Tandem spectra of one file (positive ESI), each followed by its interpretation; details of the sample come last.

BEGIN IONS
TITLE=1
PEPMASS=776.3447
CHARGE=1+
136.0751 193 C8H10NO+
203.1026 999 C8H15N2O4+
204.1060 106
225.1236 137 C11H17N2O3+
340.1500 646
341.1518 108
366.1663 81
383.1919 276
411.1870 664
412.1881 123
END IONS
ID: Likely formula C35H49N7O13 ([M+H]+, ion C35H50N7O13+). Class: Polypeptides. Eluted at 5.7 min.
Chance of each structure for C35H49N7O13 [M+H]+: 10% CC(C)CC(NC(=O)C1CCC(=O)N1)C(=O)NC(CC(=O)O)C(=O)NC(C)C(=O)NC(Cc1ccc(O)cc1)C(=O)N1CCCC1C(=O)NC(CO)C(=O)O (in silico) | 90% none of these

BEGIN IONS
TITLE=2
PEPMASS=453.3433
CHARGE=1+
154.1593 91 C10H20N+
182.1539 186 C11H20NO+
199.1804 128 C11H23N2O+
227.1754 999 C12H23N2O2+
228.0623 32
228.1785 134
END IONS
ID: Composition C24H45N4O4+; not identified further. Eluted at 5.9 min.

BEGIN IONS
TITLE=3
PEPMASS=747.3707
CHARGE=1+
116.0713 41 C5H10NO2+
233.1286 999 C13H17N2O2+
234.1313 161
261.1235 451 C14H17N2O3+
262.1261 76
279.1361 66 C15H15N6+
372.1913 87 C20H26N3O4+
376.1859 234 C19H26N3O5+
377.1893 51
469.2441 98
END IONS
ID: Likely formula C39H50N6O9 ([M+H]+, ion C39H51N6O9+). Eluted at 5.9 min.

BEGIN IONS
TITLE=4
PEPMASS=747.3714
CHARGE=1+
116.0699 42 C5H10NO2+
233.1276 999 C13H17N2O2+
234.1312 148
261.1234 534 C14H17N2O3+
262.1247 77
279.1329 92
372.1895 88
376.1853 238
377.1890 58
469.2439 119
END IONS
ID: Likely formula C39H50N6O9 ([M+H]+, ion C39H51N6O9+). Class: Polypeptides. Eluted at 5.9 min.

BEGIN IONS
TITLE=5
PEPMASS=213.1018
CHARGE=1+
143.0729 64
154.0684 87
167.0728 390 C12H9N+•
168.0801 999 C12H10N+ (CH3NO lost)
169.0804 218
170.0610 84 C11H8NO+ (C2H5N lost)
185.1068 82 C12H13N2+ (CO lost)
195.0904 299
196.0761 187 C13H10NO+ (NH3 lost)
213.1022 119 precursor
END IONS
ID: Likely formula C13H12N2O ([M+H]+, ion C13H13N2O+). Eluted at 6.0 min.

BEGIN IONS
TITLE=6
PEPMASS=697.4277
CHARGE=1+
197.1649 145 C11H21N2O+
217.1339 84 C13H17N2O+
225.1602 134 C12H21N2O2+
245.1282 146 C14H17N2O2+
279.1706 69 C15H23N2O3+
342.1797 62
360.1915 74 C19H26N3O4+
376.2245 211 C20H30N3O4+
473.2753 999 C25H37N4O5+
474.2792 283
END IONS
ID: Likely formula C37H56N6O7 ([M+H]+, ion C37H57N6O7+). Class: Polypeptides. Eluted at 6.2 min.

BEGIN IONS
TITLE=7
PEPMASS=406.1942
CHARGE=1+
210.0745 39
237.1207 47 C10H18N2NaO3+
307.1264 999 C13H20N2NaO5+ (C5H9NO lost)
308.1301 123
406.1944 440 precursor
END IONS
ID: Likely formula C18H29N3O6 ([M+Na]+, ion C18H29N3NaO6+). Eluted at 6.4 min.

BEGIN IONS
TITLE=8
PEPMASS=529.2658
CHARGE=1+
130.0656 52 C9H8N+
227.1178 923 C14H15N2O+
228.1208 138
229.1548 126 C11H21N2O3+
255.1127 999 C15H15N2O2+
256.1164 166
283.1078 252 C16H15N2O3+
284.1111 42
END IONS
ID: Composition C27H37N4O7+; not identified further. This ion alone may not settle the call. Eluted at 6.5 min.

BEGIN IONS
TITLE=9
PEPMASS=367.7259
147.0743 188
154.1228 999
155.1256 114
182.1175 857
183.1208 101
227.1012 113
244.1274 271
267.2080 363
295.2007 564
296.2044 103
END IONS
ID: Unknown. Eluted at 6.6 min.

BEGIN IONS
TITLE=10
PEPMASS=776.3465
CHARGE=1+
133.0851 105 C6H13O3+
136.0763 219 C8H10NO+
159.0770 200 C6H11N2O3+
203.1021 999 C8H15N2O4+
225.1218 180
340.1508 152
366.1659 193
383.1907 248
411.1873 894
412.1913 181
END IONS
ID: Likely formula C35H49N7O13 ([M+H]+, ion C35H50N7O13+). Eluted at 7.2 min.
Chance of each structure for C35H49N7O13 [M+H]+: 10% CC(C)CC(NC(=O)C1CCC(=O)N1)C(=O)NC(CC(=O)O)C(=O)NC(C)C(=O)NC(Cc1ccc(O)cc1)C(=O)N1CCCC1C(=O)NC(CO)C(=O)O (in silico) | 90% none of these

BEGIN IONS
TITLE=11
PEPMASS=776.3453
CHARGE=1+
136.0758 178 C8H10NO+
159.0761 202 C6H11N2O3+
203.1026 999 C8H15N2O4+
204.1054 93
225.1233 138 C11H17N2O3+
340.1494 137 C15H22N3O6+
366.1659 167
383.1919 249
411.1875 769
412.1901 149
END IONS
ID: Likely formula C35H49N7O13 ([M+H]+, ion C35H50N7O13+). Class: Polypeptides. Eluted at 7.3 min.
Chance of each structure for C35H49N7O13 [M+H]+: 10% CC(C)CC(NC(=O)C1CCC(=O)N1)C(=O)NC(CC(=O)O)C(=O)NC(C)C(=O)NC(Cc1ccc(O)cc1)C(=O)N1CCCC1C(=O)NC(CO)C(=O)O (in silico) | 90% none of these

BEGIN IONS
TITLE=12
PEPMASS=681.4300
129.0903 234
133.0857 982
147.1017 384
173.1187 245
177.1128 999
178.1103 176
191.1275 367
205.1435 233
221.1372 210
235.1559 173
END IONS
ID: Unknown. Eluted at 7.4 min.

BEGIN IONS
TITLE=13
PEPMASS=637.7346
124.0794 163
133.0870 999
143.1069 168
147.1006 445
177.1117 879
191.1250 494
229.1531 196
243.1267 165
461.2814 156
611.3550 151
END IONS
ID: No confident match or formula. Eluted at 7.4 min.

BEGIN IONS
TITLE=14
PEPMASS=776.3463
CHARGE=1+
136.0747 152 C6H8N4+•
159.0758 155 C6H11N2O3+
197.1275 137
203.1025 999 C8H15N2O4+
225.1220 169
340.1495 138 C15H22N3O6+
366.1643 150
383.1921 326
411.1872 831
412.1893 163
END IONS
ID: Likely formula C35H49N7O13 ([M+H]+, ion C35H50N7O13+). Eluted at 7.4 min.
Chance of each structure for C35H49N7O13 [M+H]+: 10% CC(C)CC(NC(=O)C1CCC(=O)N1)C(=O)NC(CC(=O)O)C(=O)NC(C)C(=O)NC(Cc1ccc(O)cc1)C(=O)N1CCCC1C(=O)NC(CO)C(=O)O (in silico) | 90% none of these

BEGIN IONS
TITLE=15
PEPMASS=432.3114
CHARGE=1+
133.0652 999 C9H9O+
133.0991 84
134.0718 79
137.0715 78
161.1328 144 C12H17+
171.0147 63
215.1783 110
237.1201 74
339.2680 70 C24H35O+ (C2H7NO3 lost)
414.2992 71 C26H40NO3+ (H2O lost)
END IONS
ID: Composition C26H42NO4+; not identified further. Eluted at 7.5 min.

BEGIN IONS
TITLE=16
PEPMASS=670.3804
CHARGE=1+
217.1335 201 C13H17N2O+
279.1726 137 C18H21N3+•
295.1639 999
296.1671 164
314.1844 124 C15H26N2O5+•
342.1799 124 C19H24N3O3+
376.2227 255 C20H30N3O4+
392.2164 162
473.2752 658 C25H37N4O5+
474.2801 167
END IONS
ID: Likely formula C35H51N5O8 ([M+H]+, ion C35H52N5O8+). Eluted at 7.7 min.

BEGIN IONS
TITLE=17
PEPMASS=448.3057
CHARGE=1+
173.0984 85
175.1112 123 C12H15O+
227.1434 117 C16H19O+
229.1575 78
271.2045 87 C19H27O+
319.2427 70 C24H31+
337.2536 300 C24H33O+
355.2628 999 C24H35O2+ (C2H7NO3 lost)
356.2686 249
430.2967 101 C26H40NO4+ (H2O lost)
END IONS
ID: Composition C26H42NO5+; not identified further. Class: Steroids and steroid derivatives. Eluted at 7.7 min.

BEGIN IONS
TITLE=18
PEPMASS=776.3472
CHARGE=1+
136.0769 131
159.0750 121
203.1029 999 C8H15N2O4+
225.1223 163
280.1455 157 C17H18N3O+
308.1391 170 C18H18N3O2+
320.1655 124 C21H22NO2+
366.1675 106
383.1933 154
411.1836 754
END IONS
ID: Likely formula C35H49N7O13 ([M+H]+, ion C35H50N7O13+). Eluted at 8.0 min.
Chance of each structure for C35H49N7O13 [M+H]+: 10% CC(C)CC(NC(=O)C1CCC(=O)N1)C(=O)NC(CC(=O)O)C(=O)NC(C)C(=O)NC(Cc1ccc(O)cc1)C(=O)N1CCCC1C(=O)NC(CO)C(=O)O (in silico) | 90% none of these

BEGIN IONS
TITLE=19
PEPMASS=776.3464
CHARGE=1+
136.0775 203
159.0761 159 C6H11N2O3+
203.1025 999 C8H15N2O4+
204.1058 131
225.1237 190 C11H17N2O3+
308.1416 116 C20H20O3+•
340.1501 126
366.1615 122
383.1938 163 C17H27N4O6+
411.1890 507
END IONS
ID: Likely formula C35H49N7O13 ([M+H]+, ion C35H50N7O13+). Class: Polypeptides. Eluted at 8.0 min.
Chance of each structure for C35H49N7O13 [M+H]+: 10% CC(C)CC(NC(=O)C1CCC(=O)N1)C(=O)NC(CC(=O)O)C(=O)NC(C)C(=O)NC(Cc1ccc(O)cc1)C(=O)N1CCCC1C(=O)NC(CO)C(=O)O (in silico) | 90% none of these

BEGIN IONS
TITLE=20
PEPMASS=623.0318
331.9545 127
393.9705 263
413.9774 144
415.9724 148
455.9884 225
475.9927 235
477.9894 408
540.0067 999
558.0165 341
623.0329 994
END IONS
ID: Unassigned. Eluted at 8.8 min.

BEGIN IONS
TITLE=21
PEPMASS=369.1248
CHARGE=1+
165.0694 239 C13H9+
166.0776 479 C13H10+•
167.0813 58
181.1015 126 C14H13+
243.0575 113
256.1249 88 C20H16+•
261.0672 388 C14H14O3P+
262.0717 59
279.0776 190 C14H16O4P+ (C7H6 lost)
369.1251 999 precursor
END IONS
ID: Composition C21H22O4P+; not identified further. Eluted at 9.0 min.

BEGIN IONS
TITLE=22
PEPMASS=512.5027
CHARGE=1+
109.0657 31
181.0612 33
228.2323 84 C14H30NO+
256.2639 810 C16H34NO+
257.2648 151
274.2748 149 C16H36NO2+
283.2618 999 C18H35O2+
284.2686 301
311.2899 51
512.5027 463 precursor
END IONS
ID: Composition C32H66NO3+; not identified further. Eluted at 9.3 min.

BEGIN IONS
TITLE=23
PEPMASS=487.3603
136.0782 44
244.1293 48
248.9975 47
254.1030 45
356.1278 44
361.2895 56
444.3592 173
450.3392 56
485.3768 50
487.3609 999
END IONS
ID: No confident match or formula. Eluted at 9.6 min.

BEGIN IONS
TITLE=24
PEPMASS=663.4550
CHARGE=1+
383.1432 95
439.2046 439 C26H32O4P+
440.2111 83
495.2658 999 C30H40O4P+
496.2693 362
551.3279 647 C34H48O4P+
552.3323 212
553.3300 56
607.3903 218 C38H56O4P+ (C4H8 lost)
608.3981 102 C38H57O4P+•
END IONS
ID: [M+H]+, C42H63O4P, CC(C)(C)c1ccc(OP(=O)(Oc2ccc(C(C)(C)C)cc2C(C)(C)C)Oc2ccc(C(C)(C)C)cc2C(C)(C)C)c(C(C)(C)C)c1, Tris(2,4-di-tert-butylphenyl)phosphate [level 2]. Eluted at 9.7 min.

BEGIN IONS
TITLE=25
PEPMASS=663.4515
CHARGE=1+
383.1387 106
439.2026 352 C26H32O4P+
440.2054 94
495.2646 999 C30H40O4P+
496.2684 371
551.3285 521 C34H48O4P+
552.3307 183
607.3904 227 C38H56O4P+ (C4H8 lost)
608.3935 103
663.4494 80
END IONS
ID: Neutral formula C42H63O4P ([M+H]+); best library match Tris(2,4-di-tert-butylphenyl)phosphate, SMILES CC(C)(C)c1ccc(OP(=O)(Oc2ccc(C(C)(C)C)cc2C(C)(C)C)Oc2ccc(C(C)(C)C)cc2C(C)(C)C)c(C(C)(C)C)c1. Eluted at 9.7 min.

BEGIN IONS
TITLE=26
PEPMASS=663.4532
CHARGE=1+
383.1403 97 C22H24O4P+
439.2024 388 C26H32O4P+
440.2049 89
495.2655 999 C30H40O4P+
496.2689 297
497.2726 56
551.3265 444 C34H48O4P+
552.3331 202
607.3892 184 C38H56O4P+ (C4H8 lost)
608.3936 98
END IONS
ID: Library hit: Tris(2,4-di-tert-butylphenyl)phosphate; C42H63O4P; [M+H]+; c1c(C(C)(C)C)ccc(OP(=O)(Oc2ccc(C(C)(C)C)cc2C(C)(C)C)Oc2ccc(C(C)(C)C)cc2C(C)(C)C)c1C(C)(C)C. Eluted at 9.7 min.

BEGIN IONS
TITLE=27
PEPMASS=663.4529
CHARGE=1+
383.1384 89
439.2031 354 C26H32O4P+
440.2073 92
495.2653 999 C30H40O4P+
496.2682 320
551.3279 549 C34H48O4P+
552.3325 207
607.3916 215 C38H56O4P+ (C4H8 lost)
608.3922 105
663.4513 62 precursor
END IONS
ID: Neutral formula C42H63O4P ([M+H]+); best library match Tris(2,4-di-tert-butylphenyl)phosphate, SMILES CC(C)(C)c1ccc(OP(=O)(Oc2ccc(C(C)(C)C)cc2C(C)(C)C)Oc2ccc(C(C)(C)C)cc2C(C)(C)C)c(C(C)(C)C)c1. Eluted at 9.8 min.

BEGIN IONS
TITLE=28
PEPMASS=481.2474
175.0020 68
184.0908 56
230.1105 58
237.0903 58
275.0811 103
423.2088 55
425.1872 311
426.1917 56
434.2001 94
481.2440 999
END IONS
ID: Unassigned. Eluted at 10.0 min.

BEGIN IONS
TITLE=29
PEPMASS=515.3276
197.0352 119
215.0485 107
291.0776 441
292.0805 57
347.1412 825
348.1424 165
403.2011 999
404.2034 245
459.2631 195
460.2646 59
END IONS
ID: Unassigned. Eluted at 10.2 min.

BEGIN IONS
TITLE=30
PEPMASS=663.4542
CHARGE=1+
383.1316 103
439.2021 376 C26H32O4P+
440.2038 134
495.2660 999 C30H40O4P+
496.2660 286
551.3296 492 C34H48O4P+
552.3310 225
607.3849 224
608.3940 95
663.4550 87 precursor
END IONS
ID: Tris(2,4-di-tert-butylphenyl)phosphate, C42H63O4P, [M+H]+, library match (level 2). SMILES CC(C)(C)c1ccc(OP(=O)(Oc2ccc(C(C)(C)C)cc2C(C)(C)C)Oc2ccc(C(C)(C)C)cc2C(C)(C)C)c(C(C)(C)C)c1. Eluted at 10.4 min.

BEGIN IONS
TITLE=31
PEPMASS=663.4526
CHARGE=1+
401.2221 69
439.1994 276
495.2643 631 C30H40O4P+
496.2684 168
551.3281 999 C34H48O4P+
552.3317 344
553.3314 100
607.3906 491 C38H56O4P+ (C4H8 lost)
608.3934 301
663.4517 363 precursor
END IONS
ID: Level 2: Tris(2,4-di-tert-butylphenyl)phosphate | C42H63O4P | [M+H]+ | CC(C)(C)c1ccc(OP(=O)(Oc2ccc(C(C)(C)C)cc2C(C)(C)C)Oc2ccc(C(C)(C)C)cc2C(C)(C)C)c(C(C)(C)C)c1. Eluted at 10.5 min.

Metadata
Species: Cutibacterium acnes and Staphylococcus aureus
Acquired on: maXis
Preparation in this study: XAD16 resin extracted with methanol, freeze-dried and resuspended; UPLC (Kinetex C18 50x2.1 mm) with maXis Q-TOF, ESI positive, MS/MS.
Sample metadata: strain: KPA171202 and JE2; method: C18 reversed phase, maXis Q-TOF, ESI positive; medium: BHI with XAD16; setting: anaerobic; material: culture XAD16 extract; treatment: coculture; extract: methanol-water (4:1)
Project: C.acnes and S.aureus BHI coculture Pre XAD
